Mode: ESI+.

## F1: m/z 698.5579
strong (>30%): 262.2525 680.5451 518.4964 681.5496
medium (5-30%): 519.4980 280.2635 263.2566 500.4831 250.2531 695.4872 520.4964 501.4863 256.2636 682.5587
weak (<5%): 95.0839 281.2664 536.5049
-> Likely formula C40H75NO8 ([M+H]+, ion C40H76NO8+). Observed at 712 s.
Fragment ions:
262.2525 = C18H32N+
680.5451 = C40H74NO7+

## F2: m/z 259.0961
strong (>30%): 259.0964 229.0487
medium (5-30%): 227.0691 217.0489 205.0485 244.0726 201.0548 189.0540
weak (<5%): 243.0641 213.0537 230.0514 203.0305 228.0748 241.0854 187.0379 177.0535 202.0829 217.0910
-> Likely formula C15H14O4 ([M+H]+, ion C15H15O4+). Observed at 716 s.
Chance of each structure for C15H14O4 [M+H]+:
24% Xanthoxyletin, COc1c2c(cc3oc(=O)ccc13)OC(C)(C)C=C2
7% 5-Methoxyseselin, COc1cc2c(c3oc(=O)ccc13)C=CC(C)(C)O2
69% not listed
Fragment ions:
177.0535 = C10H9O3+
187.0379 = C11H7O3+
189.0540 = C11H9O3+
205.0485 = C11H9O4+
213.0537 = C13H9O3+
217.0489 = C12H9O4+
227.0691 = C14H11O3+
229.0487 = C13H9O4+
241.0854 = C15H13O3+
243.0641 = C14H11O4+
244.0726 = C14H12O4+•
259.0964 = precursor

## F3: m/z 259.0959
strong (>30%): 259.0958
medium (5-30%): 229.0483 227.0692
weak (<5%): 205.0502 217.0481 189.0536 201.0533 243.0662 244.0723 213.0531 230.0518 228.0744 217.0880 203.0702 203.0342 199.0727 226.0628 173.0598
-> Likely formula C15H14O4 ([M+H]+, ion C15H15O4+). Class: Coumarins and derivatives. Observed at 717 s.
Chance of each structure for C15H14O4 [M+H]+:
24% Xanthoxyletin, COc1c2c(cc3oc(=O)ccc13)OC(C)(C)C=C2
7% 5-Methoxyseselin, COc1cc2c(c3oc(=O)ccc13)C=CC(C)(C)O2
69% not listed
Fragment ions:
189.0536 = C11H9O3+
201.0533 = C12H9O3+
213.0531 = C13H9O3+
217.0481 = C12H9O4+
227.0692 = C14H11O3+
229.0483 = C13H9O4+
244.0723 = C14H12O4+•
259.0958 = precursor

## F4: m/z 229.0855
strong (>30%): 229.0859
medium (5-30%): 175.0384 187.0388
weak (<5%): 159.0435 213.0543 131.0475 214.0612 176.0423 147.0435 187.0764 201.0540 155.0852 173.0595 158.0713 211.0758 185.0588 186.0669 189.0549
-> Ion formula C14H13O3+; adduct and structure open. Observed at 718 s.
Fragment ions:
131.0475 = C9H7O+
147.0435 = C9H7O2+
155.0852 = C12H11+
159.0435 = C10H7O2+
173.0595 = C11H9O2+
175.0384 = C10H7O3+
185.0588 = C12H9O2+
187.0388 = C11H7O3+
201.0540 = C12H9O3+
213.0543 = C13H9O3+
214.0612 = C13H10O3+•
229.0859 = precursor

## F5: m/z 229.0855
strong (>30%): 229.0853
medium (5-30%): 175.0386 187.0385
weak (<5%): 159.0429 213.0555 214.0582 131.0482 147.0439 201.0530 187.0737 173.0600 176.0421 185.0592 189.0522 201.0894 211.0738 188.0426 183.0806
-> Ion formula C14H13O3+; adduct and structure open. Observed at 720 s.
Fragment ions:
131.0482 = C9H7O+
147.0439 = C9H7O2+
159.0429 = C10H7O2+
175.0386 = C10H7O3+
185.0592 = C12H9O2+
187.0385 = C11H7O3+
187.0737 = C12H11O2+
201.0530 = C12H9O3+
201.0894 = C13H13O2+
211.0738 = C14H11O2+
229.0853 = precursor

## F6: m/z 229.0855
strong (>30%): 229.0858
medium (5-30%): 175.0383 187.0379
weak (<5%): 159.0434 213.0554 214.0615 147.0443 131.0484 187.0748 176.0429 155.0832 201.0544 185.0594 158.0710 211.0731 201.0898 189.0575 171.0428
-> Likely formula C14H12O3 ([M+H]+, ion C14H13O3+). Observed at 721 s.
Chance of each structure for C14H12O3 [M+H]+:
19% Seselin, CC1(C)C=Cc2c(ccc3ccc(=O)oc23)O1
11% Xanthyletin, CC1(C)C=Cc2cc3ccc(=O)oc3cc2O1
70% not listed
Fragment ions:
131.0484 = C9H7O+
159.0434 = C10H7O2+
171.0428 = C11H7O2+
175.0383 = C10H7O3+
185.0594 = C12H9O2+
187.0379 = C11H7O3+
187.0748 = C12H11O2+
201.0544 = C12H9O3+
201.0898 = C13H13O2+
214.0615 = C13H10O3+•
229.0858 = precursor

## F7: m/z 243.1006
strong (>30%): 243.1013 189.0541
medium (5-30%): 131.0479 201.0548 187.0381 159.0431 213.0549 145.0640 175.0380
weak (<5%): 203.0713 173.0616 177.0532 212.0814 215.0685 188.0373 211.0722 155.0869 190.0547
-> Ion formula C15H15O3+; adduct and structure open. Class: Coumarins and derivatives. Observed at 732 s.
Fragment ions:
131.0479 = C9H7O+
145.0640 = C10H9O+
159.0431 = C10H7O2+
175.0380 = C10H7O3+
177.0532 = C10H9O3+
187.0381 = C11H7O3+
189.0541 = C11H9O3+
215.0685 = C13H11O3+
243.1013 = precursor

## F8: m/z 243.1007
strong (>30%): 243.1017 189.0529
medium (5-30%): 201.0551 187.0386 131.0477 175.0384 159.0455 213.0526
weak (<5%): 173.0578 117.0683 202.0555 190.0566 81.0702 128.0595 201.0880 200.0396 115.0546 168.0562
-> Ion formula C15H15O3+; adduct and structure open. Observed at 733 s.
Fragment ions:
81.0702 = C6H9+
115.0546 = C9H7+
117.0683 = C9H9+
131.0477 = C9H7O+
175.0384 = C10H7O3+
187.0386 = C11H7O3+
189.0529 = C11H9O3+
213.0526 = C13H9O3+
243.1017 = precursor

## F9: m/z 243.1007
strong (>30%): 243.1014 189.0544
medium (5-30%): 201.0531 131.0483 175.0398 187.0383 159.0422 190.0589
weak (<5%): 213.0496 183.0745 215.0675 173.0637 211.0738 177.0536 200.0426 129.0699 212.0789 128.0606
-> Ion formula C15H15O3+; adduct and structure open. Observed at 735 s.
Fragment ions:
129.0699 = C10H9+
131.0483 = C9H7O+
177.0536 = C10H9O3+
187.0383 = C11H7O3+
189.0544 = C11H9O3+
201.0531 = C12H9O3+
211.0738 = C14H11O2+
243.1014 = precursor

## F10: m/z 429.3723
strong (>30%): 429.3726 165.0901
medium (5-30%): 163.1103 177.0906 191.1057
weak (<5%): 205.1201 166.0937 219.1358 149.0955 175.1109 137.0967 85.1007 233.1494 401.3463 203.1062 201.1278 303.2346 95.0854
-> Ion formula C29H49O2+; adduct and structure open. Observed at 744 s.
Fragment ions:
85.1007 = C6H13+
149.0955 = C10H13O+
163.1103 = C11H15O+
165.0901 = C10H13O2+
175.1109 = C12H15O+
177.0906 = C11H13O2+
191.1057 = C12H15O2+
203.1062 = C13H15O2+
219.1358 = C14H19O2+
429.3726 = precursor

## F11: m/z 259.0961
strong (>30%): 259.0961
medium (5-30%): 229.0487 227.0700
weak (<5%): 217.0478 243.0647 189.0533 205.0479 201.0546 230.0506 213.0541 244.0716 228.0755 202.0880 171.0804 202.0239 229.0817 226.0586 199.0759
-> Ion formula C15H15O4+; adduct and structure open. Observed at 747 s.
Fragment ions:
171.0804 = C12H11O+
189.0533 = C11H9O3+
205.0479 = C11H9O4+
213.0541 = C13H9O3+
217.0478 = C12H9O4+
227.0700 = C14H11O3+
229.0487 = C13H9O4+
243.0647 = C14H11O4+
244.0716 = C14H12O4+•
259.0961 = precursor

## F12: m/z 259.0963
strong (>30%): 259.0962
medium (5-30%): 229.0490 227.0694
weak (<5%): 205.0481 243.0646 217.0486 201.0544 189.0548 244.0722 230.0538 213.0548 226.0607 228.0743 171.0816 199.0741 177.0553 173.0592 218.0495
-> Ion formula C15H15O4+; adduct and structure open. Class: Coumarins and derivatives. Observed at 748 s.
Fragment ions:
173.0592 = C11H9O2+
199.0741 = C13H11O2+
201.0544 = C12H9O3+
205.0481 = C11H9O4+
217.0486 = C12H9O4+
227.0694 = C14H11O3+
229.0490 = C13H9O4+
243.0646 = C14H11O4+
244.0722 = C14H12O4+•
259.0962 = precursor

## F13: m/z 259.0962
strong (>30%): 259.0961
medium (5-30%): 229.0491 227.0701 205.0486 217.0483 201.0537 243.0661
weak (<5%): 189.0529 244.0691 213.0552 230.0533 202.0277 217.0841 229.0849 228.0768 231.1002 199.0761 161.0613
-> Ion formula C15H15O4+; adduct and structure open. Observed at 749 s.
Fragment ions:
189.0529 = C11H9O3+
201.0537 = C12H9O3+
205.0486 = C11H9O4+
217.0483 = C12H9O4+
217.0841 = C13H13O3+
227.0701 = C14H11O3+
229.0491 = C13H9O4+
229.0849 = C14H13O3+
231.1002 = C14H15O3+
259.0961 = precursor

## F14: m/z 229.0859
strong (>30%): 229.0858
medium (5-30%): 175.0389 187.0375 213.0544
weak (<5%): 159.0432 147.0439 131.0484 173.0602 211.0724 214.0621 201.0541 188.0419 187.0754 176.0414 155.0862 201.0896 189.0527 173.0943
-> Ion formula C14H13O3+; adduct and structure open. Observed at 752 s.
Fragment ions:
131.0484 = C9H7O+
147.0439 = C9H7O2+
159.0432 = C10H7O2+
173.0943 = C12H13O+
175.0389 = C10H7O3+
187.0375 = C11H7O3+
189.0527 = C11H9O3+
201.0541 = C12H9O3+
201.0896 = C13H13O2+
213.0544 = C13H9O3+
214.0621 = C13H10O3+•
229.0858 = precursor

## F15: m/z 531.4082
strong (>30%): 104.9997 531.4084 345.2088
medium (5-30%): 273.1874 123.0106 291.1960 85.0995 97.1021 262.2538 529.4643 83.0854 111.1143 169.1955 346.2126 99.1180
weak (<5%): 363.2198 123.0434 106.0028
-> C30H58O5S, [M+H]+, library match (level 2). SMILES CCCCCCCCCCCCOC(=O)CCSCCC(=O)OCCCCCCC(O)CCCCC Branching and double-bond position are not determined by this spectrum. Observed at 752 s.
Fragment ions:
83.0854 = C6H11+
104.9997 = C3H5O2S+
123.0106 = C3H7O3S+
273.1874 = C15H29O2S+
291.1960 = C15H31O3S+
345.2088 = C18H33O4S+
363.2198 = C18H35O5S+
531.4084 = precursor

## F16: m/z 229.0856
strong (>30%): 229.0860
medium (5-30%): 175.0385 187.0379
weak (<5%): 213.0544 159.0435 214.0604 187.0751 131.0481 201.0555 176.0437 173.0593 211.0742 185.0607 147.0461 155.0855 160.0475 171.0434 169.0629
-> Ion formula C14H13O3+; adduct and structure open. Observed at 753 s.
Fragment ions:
131.0481 = C9H7O+
155.0855 = C12H11+
159.0435 = C10H7O2+
169.0629 = C12H9O+
171.0434 = C11H7O2+
173.0593 = C11H9O2+
175.0385 = C10H7O3+
187.0379 = C11H7O3+
187.0751 = C12H11O2+
211.0742 = C14H11O2+
213.0544 = C13H9O3+
214.0604 = C13H10O3+•
229.0860 = precursor

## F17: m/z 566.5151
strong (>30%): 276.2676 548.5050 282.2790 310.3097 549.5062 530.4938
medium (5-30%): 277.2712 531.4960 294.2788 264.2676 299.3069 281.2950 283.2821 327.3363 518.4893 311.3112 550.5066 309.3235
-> Likely formula C35H67NO4 ([M+H]+, ion C35H68NO4+). Observed at 765 s.
Fragment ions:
264.2676 = C18H34N+
276.2676 = C19H34N+
282.2790 = C18H36NO+
294.2788 = C19H36NO+
310.3097 = C20H40NO+
518.4893 = C34H64NO2+
531.4960 = C35H65NO2+•

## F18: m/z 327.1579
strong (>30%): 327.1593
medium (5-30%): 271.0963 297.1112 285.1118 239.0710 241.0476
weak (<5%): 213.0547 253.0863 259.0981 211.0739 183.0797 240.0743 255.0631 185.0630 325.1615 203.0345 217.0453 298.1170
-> Likely formula C20H22O4 ([M+H]+, ion C20H23O4+). Observed at 777 s.
Chance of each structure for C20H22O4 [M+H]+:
29% Dentatin, C=CC(C)(C)c1c2c(c(OC)c3ccc(=O)oc13)C=CC(C)(C)O2
17% C=CC(C)(C)c1c(OC)c2c(c3ccc(=O)oc13)OC(C)(C)C=C2
54% not listed
Fragment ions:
183.0797 = C13H11O+
211.0739 = C14H11O2+
241.0476 = C14H9O4+
255.0631 = C15H11O4+
271.0963 = C16H15O4+
285.1118 = C17H17O4+
297.1112 = C18H17O4+
327.1593 = precursor

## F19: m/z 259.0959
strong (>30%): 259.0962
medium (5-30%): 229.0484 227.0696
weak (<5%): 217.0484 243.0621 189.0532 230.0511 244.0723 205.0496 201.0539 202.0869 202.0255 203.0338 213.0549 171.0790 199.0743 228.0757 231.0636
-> Ion formula C15H15O4+; adduct and structure open. Class: Coumarins and derivatives. Observed at 780 s.
Fragment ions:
171.0790 = C12H11O+
189.0532 = C11H9O3+
199.0743 = C13H11O2+
201.0539 = C12H9O3+
202.0255 = C11H6O4+•
217.0484 = C12H9O4+
227.0696 = C14H11O3+
229.0484 = C13H9O4+
231.0636 = C13H11O4+
244.0723 = C14H12O4+•
259.0962 = precursor

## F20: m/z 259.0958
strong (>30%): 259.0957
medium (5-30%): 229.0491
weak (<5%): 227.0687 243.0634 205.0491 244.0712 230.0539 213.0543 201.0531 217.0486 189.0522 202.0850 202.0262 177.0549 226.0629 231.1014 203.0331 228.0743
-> Likely formula C15H14O4 ([M+H]+, ion C15H15O4+). Observed at 783 s.
Chance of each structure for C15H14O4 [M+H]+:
24% Xanthoxyletin, COc1c2c(cc3oc(=O)ccc13)OC(C)(C)C=C2
7% 5-Methoxyseselin, COc1cc2c(c3oc(=O)ccc13)C=CC(C)(C)O2
69% not listed
Fragment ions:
201.0531 = C12H9O3+
203.0331 = C11H7O4+
205.0491 = C11H9O4+
213.0543 = C13H9O3+
217.0486 = C12H9O4+
227.0687 = C14H11O3+
229.0491 = C13H9O4+
231.1014 = C14H15O3+
243.0634 = C14H11O4+
244.0712 = C14H12O4+•
259.0957 = precursor

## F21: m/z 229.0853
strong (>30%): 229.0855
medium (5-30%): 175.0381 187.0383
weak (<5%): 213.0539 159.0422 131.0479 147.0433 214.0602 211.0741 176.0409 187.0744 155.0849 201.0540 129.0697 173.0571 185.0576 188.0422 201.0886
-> Ion formula C14H13O3+; adduct and structure open. Observed at 786 s.
Fragment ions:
129.0697 = C10H9+
131.0479 = C9H7O+
147.0433 = C9H7O2+
155.0849 = C12H11+
175.0381 = C10H7O3+
187.0383 = C11H7O3+
187.0744 = C12H11O2+
201.0540 = C12H9O3+
211.0741 = C14H11O2+
213.0539 = C13H9O3+
229.0855 = precursor

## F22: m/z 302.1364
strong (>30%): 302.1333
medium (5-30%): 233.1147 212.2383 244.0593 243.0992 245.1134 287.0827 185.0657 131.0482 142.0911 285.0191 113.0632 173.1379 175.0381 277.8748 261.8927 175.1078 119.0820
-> Unassigned. Observed at 804 s.

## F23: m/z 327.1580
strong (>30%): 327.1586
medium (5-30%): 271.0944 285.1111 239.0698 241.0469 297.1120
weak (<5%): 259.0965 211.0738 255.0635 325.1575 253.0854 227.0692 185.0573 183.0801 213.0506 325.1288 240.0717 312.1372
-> Likely formula C20H22O4 ([M+H]+, ion C20H23O4+). Observed at 809 s.
Chance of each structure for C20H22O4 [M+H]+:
29% Dentatin, C=CC(C)(C)c1c2c(c(OC)c3ccc(=O)oc13)C=CC(C)(C)O2
17% C=CC(C)(C)c1c(OC)c2c(c3ccc(=O)oc13)OC(C)(C)C=C2
54% not listed
Fragment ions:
183.0801 = C13H11O+
211.0738 = C14H11O2+
227.0692 = C14H11O3+
239.0698 = C15H11O3+
253.0854 = C16H13O3+
255.0635 = C15H11O4+
271.0944 = C16H15O4+
285.1111 = C17H17O4+
297.1120 = C18H17O4+
327.1586 = precursor

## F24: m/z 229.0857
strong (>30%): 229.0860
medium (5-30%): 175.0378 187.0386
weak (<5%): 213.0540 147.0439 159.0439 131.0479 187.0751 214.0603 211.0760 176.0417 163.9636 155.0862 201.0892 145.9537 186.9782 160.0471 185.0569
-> Ion formula C14H13O3+; adduct and structure open. Observed at 821 s.
Fragment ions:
131.0479 = C9H7O+
147.0439 = C9H7O2+
159.0439 = C10H7O2+
175.0378 = C10H7O3+
187.0386 = C11H7O3+
187.0751 = C12H11O2+
201.0892 = C13H13O2+
213.0540 = C13H9O3+
229.0860 = precursor

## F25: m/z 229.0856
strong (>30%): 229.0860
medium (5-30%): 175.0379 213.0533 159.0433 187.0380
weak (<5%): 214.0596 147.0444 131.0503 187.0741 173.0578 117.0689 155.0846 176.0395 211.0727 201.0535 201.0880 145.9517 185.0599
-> Likely formula C14H12O3 ([M+H]+, ion C14H13O3+). Observed at 822 s.
Chance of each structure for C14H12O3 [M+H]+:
19% Seselin, CC1(C)C=Cc2c(ccc3ccc(=O)oc23)O1
11% Xanthyletin, CC1(C)C=Cc2cc3ccc(=O)oc3cc2O1
70% not listed
Fragment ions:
117.0689 = C9H9+
155.0846 = C12H11+
159.0433 = C10H7O2+
173.0578 = C11H9O2+
175.0379 = C10H7O3+
187.0380 = C11H7O3+
187.0741 = C12H11O2+
201.0535 = C12H9O3+
213.0533 = C13H9O3+
229.0860 = precursor

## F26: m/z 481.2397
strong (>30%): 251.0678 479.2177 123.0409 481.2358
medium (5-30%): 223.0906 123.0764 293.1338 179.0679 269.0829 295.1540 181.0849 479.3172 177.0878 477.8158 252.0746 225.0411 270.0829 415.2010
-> No confident match or formula. Observed at 830 s.

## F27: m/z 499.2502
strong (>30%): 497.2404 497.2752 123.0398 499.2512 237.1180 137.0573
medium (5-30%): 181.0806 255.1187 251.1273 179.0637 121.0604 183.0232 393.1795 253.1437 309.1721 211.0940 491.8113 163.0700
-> No annotation. Observed at 835 s.

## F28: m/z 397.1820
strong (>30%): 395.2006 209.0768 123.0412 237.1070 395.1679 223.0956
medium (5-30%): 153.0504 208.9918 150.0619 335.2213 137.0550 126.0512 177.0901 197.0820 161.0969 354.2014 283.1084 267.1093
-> Unknown. Observed at 838 s.

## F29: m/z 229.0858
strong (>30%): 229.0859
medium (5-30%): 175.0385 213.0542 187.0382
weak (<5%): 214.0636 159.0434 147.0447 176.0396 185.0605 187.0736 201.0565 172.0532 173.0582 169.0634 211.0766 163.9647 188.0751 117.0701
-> Likely formula C14H12O3 ([M+H]+, ion C14H13O3+). Observed at 851 s.
Chance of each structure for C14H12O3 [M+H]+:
19% Seselin, CC1(C)C=Cc2c(ccc3ccc(=O)oc23)O1
11% Xanthyletin, CC1(C)C=Cc2cc3ccc(=O)oc3cc2O1
70% not listed
Fragment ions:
117.0701 = C9H9+
159.0434 = C10H7O2+
169.0634 = C12H9O+
173.0582 = C11H9O2+
175.0385 = C10H7O3+
187.0382 = C11H7O3+
187.0736 = C12H11O2+
213.0542 = C13H9O3+
229.0859 = precursor

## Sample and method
Organism or sample type: Citrus sinensis
Instrument: maXis 4G
Preparation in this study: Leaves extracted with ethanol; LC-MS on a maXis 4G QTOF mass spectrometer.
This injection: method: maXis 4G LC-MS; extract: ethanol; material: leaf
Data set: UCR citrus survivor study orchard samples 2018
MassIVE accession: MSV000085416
